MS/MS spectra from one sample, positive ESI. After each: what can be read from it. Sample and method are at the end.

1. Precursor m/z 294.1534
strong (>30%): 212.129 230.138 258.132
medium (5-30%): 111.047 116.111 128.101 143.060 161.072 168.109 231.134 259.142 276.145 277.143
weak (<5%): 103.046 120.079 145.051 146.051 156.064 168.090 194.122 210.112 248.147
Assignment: C12H24NO7+; most likely C12H23NO7 as [M+H]+. No structure assigned. Class: Carboxylic acids and derivatives. Confidence 0.93. Elutes at 0.4 min.
Annotated peaks: 276.145 C12H22NO6+ (loss of H2O); 258.132 C12H20NO5+ (loss of 2 H2O); 248.147 C11H22NO5+ (loss of CH2O2); 230.138 C11H20NO4+ (loss of CH2O2 + H2O); 212.129 C11H18NO3+ (loss of CH6O4); 145.051 C6H9O4+
Possible structures for C12H23NO7 [M+H]+ (probability): 6% CC(C)CC(NC(C=O)C(O)C(O)C(O)CO)C(=O)O; 5% CC(C)CC(NCC(=O)C(O)C(O)C(O)CO)C(=O)O; 89% none of these

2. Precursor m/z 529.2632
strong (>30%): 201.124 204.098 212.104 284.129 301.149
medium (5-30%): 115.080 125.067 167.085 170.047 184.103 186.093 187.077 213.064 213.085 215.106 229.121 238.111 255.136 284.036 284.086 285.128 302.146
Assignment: C22H37N6O9+; most likely C22H36N6O9 as [M+H]+. No structure assigned. Confidence 0.93. Elutes at 2.3 min.
Annotated peaks: 284.129 C17H18NO3+; 204.098 C7H14N3O4+; 201.124 C9H17N2O3+; 186.093 C12H12NO+; 167.085 C13H11+

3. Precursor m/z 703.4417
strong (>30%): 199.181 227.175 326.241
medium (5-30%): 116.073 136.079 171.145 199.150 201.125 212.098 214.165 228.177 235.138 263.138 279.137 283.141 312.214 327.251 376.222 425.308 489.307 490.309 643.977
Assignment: C36H59N6O8+; most likely C36H58N6O8 as [M+H]+. No structure assigned. Confidence 0.94. Elutes at 3.7 min.
Annotated peaks: 235.138 C8H19N4O4+; 227.175 C12H23N2O2+; 214.165 C9H20N5O+; 201.125 C9H17N2O3+; 199.181 C11H23N2O+; 199.150 C15H19+
Possible structures for C36H58N6O8 [M+H]+ (probability): 11% CC(C)CC(N)C(=O)NC(CC(C)C)C(=O)NC(C(=O)NC(C(=O)NC(Cc1ccc(O)cc1)C(=O)N1CCCC1C(=O)O)C(C)C)C(C)C (in silico); 89% none of these

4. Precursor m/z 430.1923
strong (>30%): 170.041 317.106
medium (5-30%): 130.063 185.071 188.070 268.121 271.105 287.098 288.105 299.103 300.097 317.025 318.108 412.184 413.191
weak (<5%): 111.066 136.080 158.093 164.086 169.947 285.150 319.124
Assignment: C20H29N3NaO6+; most likely C20H29N3O6 as [M+Na]+. No structure assigned. Class: Polypeptides. Confidence 0.92. Elutes at 3.7 min.
Annotated peaks: 412.184 C20H27N3NaO5+ (loss of H2O); 319.124 C14H20N2NaO5+; 288.105 C19H14NO2+; 287.098 C13H16N2NaO4+; 285.150 C18H21O3+; 271.105 C13H16N2NaO3+; 185.071 C11H9N2O+; 130.063 C7H9NNa+

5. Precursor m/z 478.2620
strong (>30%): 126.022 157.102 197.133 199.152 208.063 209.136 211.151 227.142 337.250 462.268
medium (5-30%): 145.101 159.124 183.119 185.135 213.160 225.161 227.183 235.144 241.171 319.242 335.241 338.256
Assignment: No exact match. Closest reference: (((3a,7a,14a)-3,7,14-trihydroxy-24-oxocholan-24-yl)amino)ethanesulfonic acid, CC(CCC(=O)NCCS(=O)(=O)O)C1CCC2(O)C3C(O)CC4CC(O)CCC4(C)C3CCC12C ([M+H-2H2O]+ 480.2778), shifted by -2.0157 (-H2). Ion formula C26H40NO5S+. The scaffold is a hypothesis. Elutes at 4.2 min.
Annotated peaks: 337.250 C24H33O+; 227.183 C14H27S+; 227.142 C16H19O+; 211.151 C13H23S+; 209.136 C13H21S+; 208.063 C7H14NO4S+; 199.152 C12H23S+; 197.133 C15H17+; 185.135 C11H21S+; 157.102 C12H13+; 145.101 C11H13+; 126.022 C2H8NO3S+

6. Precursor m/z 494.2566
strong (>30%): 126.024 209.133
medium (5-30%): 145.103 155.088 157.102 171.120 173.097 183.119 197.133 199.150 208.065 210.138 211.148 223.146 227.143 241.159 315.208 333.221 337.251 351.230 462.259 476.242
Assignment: Ion formula C26H40NO6S+; adduct and structure open. Class: Steroids and steroid derivatives. Confidence 0.97. Elutes at 4.2 min.
Annotated peaks: 476.242 C26H38NO5S+ (loss of H2O); 351.230 C24H31O2+; 337.251 C24H33O+; 315.208 C24H27+; 241.159 C17H21O+; 227.143 C16H19O+; 223.146 C17H19+; 211.148 C16H19+; 209.133 C16H17+; 208.065 C7H14NO4S+; 197.133 C15H17+; 173.097 C12H13O+; 171.120 C10H19S+; 157.102 C12H13+; 155.088 C9H15S+; 145.103 C8H17S+
Possible structures (probability): 12% CC(CCC(=O)NCCS(=O)(=O)O)C1CCC2C3C(O)CC4=CC(=O)CCC4(C)C3CC(O)C12C as [M+H-H2O]+ (in silico); 9% CC(CCC(=O)NCCS(=O)(=O)O)C1CCC2C3C=CC4=CC(=O)CCC4(C)C3CC(O)C12C as [M+H]+ (in silico); 79% none of these

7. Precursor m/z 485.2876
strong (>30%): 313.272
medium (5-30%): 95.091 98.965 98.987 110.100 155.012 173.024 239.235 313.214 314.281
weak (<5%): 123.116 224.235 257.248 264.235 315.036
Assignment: Tentative: LPG 16:0 (C22H45O9P, [M+H]+). Branching and the place of the chain on the backbone are not determined. (lysophosphatidylglycerol). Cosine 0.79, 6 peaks. Elutes at 6.5 min.
Annotated peaks: 313.272 C19H37O3+; 257.248 C16H33O2+; 239.235 C16H31O+

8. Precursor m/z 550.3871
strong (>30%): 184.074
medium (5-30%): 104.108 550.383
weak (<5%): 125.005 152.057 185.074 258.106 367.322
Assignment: Fragments are those of a lysophosphatidylcholine. Mass fits LPC 20:1, C28H56NO7P, as [M+H]+. Elutes at 6.5 min.
Annotated peaks: 550.383 precursor; 104.108 C5H14NO+

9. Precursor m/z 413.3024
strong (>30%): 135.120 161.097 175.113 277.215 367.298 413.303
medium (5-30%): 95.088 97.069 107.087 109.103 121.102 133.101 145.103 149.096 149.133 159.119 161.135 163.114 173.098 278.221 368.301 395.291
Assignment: C27H41O3+; most likely C27H40O3 as [M+H]+. No structure assigned. Class: Steroids and steroid derivatives. Confidence 0.92. Elutes at 7.0 min.
Annotated peaks: 413.303 precursor; 395.291 C27H39O2+ (loss of H2O); 367.298 C26H39O+ (loss of CH2O2); 277.215 C18H29O2+; 175.113 C12H15O+; 161.097 C11H13O+; 149.133 C11H17+; 149.096 C10H13O+; 145.103 C11H13+; 133.101 C10H13+; 121.102 C9H13+; 107.087 C8H11+
Possible structures for C27H40O3 [M+H]+ (probability): 15% CC(CCCC(C)C1CCC2C3C=CC4=CC(=O)CCC4(C)C3CCC12C)C(=O)O (in silico); 4% COC(=O)CCCCC(C)C1CCC2C3C=CC4=CC(=O)CCC4(C)C3CCC12C; 81% none of these

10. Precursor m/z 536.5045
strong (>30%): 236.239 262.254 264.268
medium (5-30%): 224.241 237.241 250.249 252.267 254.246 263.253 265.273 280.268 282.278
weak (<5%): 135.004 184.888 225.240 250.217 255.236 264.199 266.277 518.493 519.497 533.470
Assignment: ceramide; Cer 34:2;O2; C34H65NO3; [M+H]+. Elutes at 9.0 min.
Annotated peaks: 282.278 C18H36NO+; 264.268 C18H34N+; 262.254 C18H32N+; 254.246 C16H32NO+; 252.267 C17H34N+; 236.239 C16H30N+

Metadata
Source given for the study: animalia
Instrument: maXis
Preparation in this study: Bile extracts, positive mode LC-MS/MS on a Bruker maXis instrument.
Material: bile
Method: positive mode LC-MS/MS, maXis
Data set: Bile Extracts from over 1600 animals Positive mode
Keywords: Bile Acids, Animals, Bile Salts
Accession: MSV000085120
